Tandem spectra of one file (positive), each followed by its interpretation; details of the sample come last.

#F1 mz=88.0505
44.013 100 CH2NO+ (CH4N2 lost)
88.050 89 C2H6N3O+ (precursor)
43.018 57
43.029 37
42.034 25
70.065 17
44.049 17
45.045 12
43.054 11
71.060 10
41.038 9
46.065 7
Call: Ion C2H6N3O+, likely [M+H]+ of C2H5N3O; structure open. RT = 442 s Energy setting: 35.
Chance of each structure for C2H5N3O [M+H]+: CN=NC(N)=O (in silico), p=0.11; 2-diazenylacetamide, N=NCC(N)=O, p=0.07; other, p=0.82

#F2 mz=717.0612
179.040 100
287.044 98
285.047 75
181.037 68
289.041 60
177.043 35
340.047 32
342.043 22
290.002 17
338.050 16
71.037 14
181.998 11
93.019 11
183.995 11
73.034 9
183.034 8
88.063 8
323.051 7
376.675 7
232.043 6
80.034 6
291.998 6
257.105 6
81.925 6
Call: Unknown. RT = 534 s Energy setting: 35.

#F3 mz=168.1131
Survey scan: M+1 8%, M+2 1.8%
168.113 100 C8H14N3O+ (precursor)
74.060 55 C3H8NO+ (C5H6N2 lost)
95.060 31 C5H7N2+ (C3H7NO lost)
56.049 24 C3H6N+
45.033 24 C2H5O+
97.076 14 C5H9N2+ (C3H5NO lost)
80.049 14 C5H6N+ (C3H8N2O lost)
68.049 11 C4H6N+
109.076 7 C6H9N2+ (C2H5NO lost)
89.059 7
70.065 7 C4H8N+ (C4H6N2O lost)
44.049 7 C2H6N+
71.060 6 C3H7N2+ (C5H7NO lost)
121.076 6 C7H9N2+ (CH5NO lost)
138.102 6 C7H12N3+ (CH2O lost)
123.079 6 C6H9N3+•
140.082 5 C6H10N3O+ (C2H4 lost)
42.034 4 C2H4N+
139.087 3 C7H11N2O+ (CH3N lost)
94.065 3 C6H8N+ (C2H6N2O lost)
88.075 3 C4H10NO+ (C4H4N2 lost)
81.044 3 C4H5N2+ (C4H9NO lost)
98.060 3 C5H8NO+ (C3H6N2 lost)
82.065 2 C5H8N+ (C3H6N2O lost)
82.052 2
123.055 2 C6H7N2O+ (C2H7N lost)
Call: Composition C8H14N3O+; not identified further. RT = 530 s Energy setting: 35.

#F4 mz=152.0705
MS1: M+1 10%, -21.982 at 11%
107.073 100 C7H9N+•
152.070 74 C8H10NO2+ (precursor)
59.073 17
58.065 15
106.065 14 C7H8N+ (CH2O2 lost)
91.054 13 C7H7+ (CH3NO2 lost)
108.080 11 C7H10N+ (CO2 lost)
134.060 9 C8H8NO+ (H2O lost)
124.076 8 C7H10NO+ (CO lost)
70.011 5
111.055 4
Call: Ion C8H10NO2+, likely [M+H]+ of C8H9NO2; structure open. Likely class: Pyridines and derivatives. RT = 527 s Energy setting: 35.

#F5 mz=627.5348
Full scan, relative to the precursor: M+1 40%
341.304 100 C21H41O3+
627.533 71 C41H71O4+ (precursor)
95.085 50 C7H11+
91.054 46 C7H7+
81.070 39 C6H9+
67.054 32 C5H7+
105.070 30 C8H9+
119.085 28 C9H11+
71.085 25 C5H11+
93.070 25 C7H9+
79.054 23 C6H7+
85.101 21 C6H13+
109.101 20 C8H13+
133.101 18 C10H13+
203.179 16 C15H23+
69.070 14 C5H9+
83.085 13 C6H11+
97.101 13 C7H13+
131.085 12 C10H11+
117.070 10 C9H9+
107.085 10 C8H11+
121.101 9 C9H13+
123.117 8 C9H15+
269.226 8 C20H29+
147.117 7 C11H15+
145.101 7 C11H13+
95.049 6 C6H7O+
157.101 6 C12H13+
Call: Composition C41H71O4+; not identified further. Likely class: Glycerolipids. RT = 507 s Energy setting: 35.

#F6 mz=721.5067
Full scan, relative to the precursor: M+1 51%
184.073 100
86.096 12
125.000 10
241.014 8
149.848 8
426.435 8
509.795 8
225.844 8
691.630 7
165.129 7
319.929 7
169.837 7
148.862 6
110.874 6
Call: No annotation. RT = 441 s Energy setting: 35.

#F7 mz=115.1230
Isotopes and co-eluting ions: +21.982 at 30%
74.096 100 C4H12N+ (C2H3N lost)
115.123 72 C6H15N2+ (precursor)
42.034 48 C2H4N+ (C4H11N lost)
46.065 15 C2H8N+ (C4H7N lost)
59.060 11 C2H7N2+ (C4H8 lost)
99.105 6
Call: Composition C6H15N2+; not identified further. Likely class: Organonitrogen compounds. RT = 495 s Energy setting: 35.

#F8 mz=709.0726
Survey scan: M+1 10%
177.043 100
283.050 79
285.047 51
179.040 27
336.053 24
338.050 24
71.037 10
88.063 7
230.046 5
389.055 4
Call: Not annotated. RT = 517 s Energy setting: 35.

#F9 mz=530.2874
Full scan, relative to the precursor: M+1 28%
389.268 100 C24H37O4+
103.039 98 C4H7O3+
91.054 32 C7H7+
157.049 30 C7H9O4+
119.085 29 C9H11+
203.179 22 C15H23+
93.070 21 C7H9+
95.085 21 C7H11+
81.070 20 C6H9+
67.054 19 C5H7+
105.070 18 C8H9+
79.054 17 C6H7+
269.226 16 C20H29+
133.101 15 C10H13+
390.271 12
107.085 9 C8H11+
131.085 9 C10H11+
121.101 8 C9H13+
69.070 8 C5H9+
117.070 7 C9H9+
330.279 6 C22H36NO+
109.101 5 C8H13+
145.101 5 C11H13+
171.117 5 C13H15+
143.085 5 C11H11+
147.117 4 C11H15+
157.101 4 C12H13+
Call: Composition C26H45NO8P+; not identified further. Likely class: Glycerophospholipids. RT = 476 s Energy setting: 35.

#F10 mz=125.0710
81.044 100 C4H5N2+ (C2H4O lost)
69.044 62 C3H5N2+ (C3H4O lost)
45.033 54 C2H5O+ (C4H4N2 lost)
110.084 48
109.076 38
125.071 37 C6H9N2O+ (precursor)
57.070 35 C4H9+ (C2N2O lost)
42.034 27 C2H4N+ (C4H5NO lost)
41.039 12 C3H5+ (C3H4N2O lost)
95.060 9 C5H7N2+ (CH2O lost)
84.044 7 C4H6NO+ (C2H3N lost)
50.990 7
119.020 6
93.898 6
99.871 6
Call: Composition C6H9N2O+; not identified further. RT = 552 s Energy setting: 35.
Chance of each structure for C6H9N2O [M]+: 2-pyrimidin-1-ium-1-ylethanol, OCC[n+]1cccnc1, p=0.11; OCC[n+]1ccncc1 (in silico), p=0.07; OCC[n+]1ccccn1 (in silico), p=0.05; other, p=0.77

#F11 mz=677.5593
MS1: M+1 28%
184.073 100 C5H15NO4P+
86.096 9 C5H12N+
125.000 6 C2H6O4P+
Call: sphingomyelin; SM 32:0;O2; C37H77N2O6P; [M+H]+. Sum composition; the individual chains are not resolved. RT = 481 s Energy setting: 35.

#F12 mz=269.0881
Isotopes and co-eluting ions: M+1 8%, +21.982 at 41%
137.046 100 C5H5N4O+
Call: Composition C10H13N4O5+; not identified further. RT = 513 s Energy setting: 35.
Chance of each structure for C10H12N4O5 [M+H]+: Inosine, O=c1nc[nH]c2c1ncn2C1OC(CO)C(O)C1O, p=0.32; Allopurinol riboside, OCC1OC(n2ncc3c(O)ncnc32)C(O)C1O, p=0.10; other, p=0.58

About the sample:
Species: Homo sapiens
MS platform: Thermo Orbitrap Fusion Lumos Tribrid
Method: HILIC positive mode
Material: CAR-T cells
Health: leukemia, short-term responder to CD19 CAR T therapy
Treatment: rapamycin (mTOR inhibitor)
Sample: outcome: Short term responders
Project: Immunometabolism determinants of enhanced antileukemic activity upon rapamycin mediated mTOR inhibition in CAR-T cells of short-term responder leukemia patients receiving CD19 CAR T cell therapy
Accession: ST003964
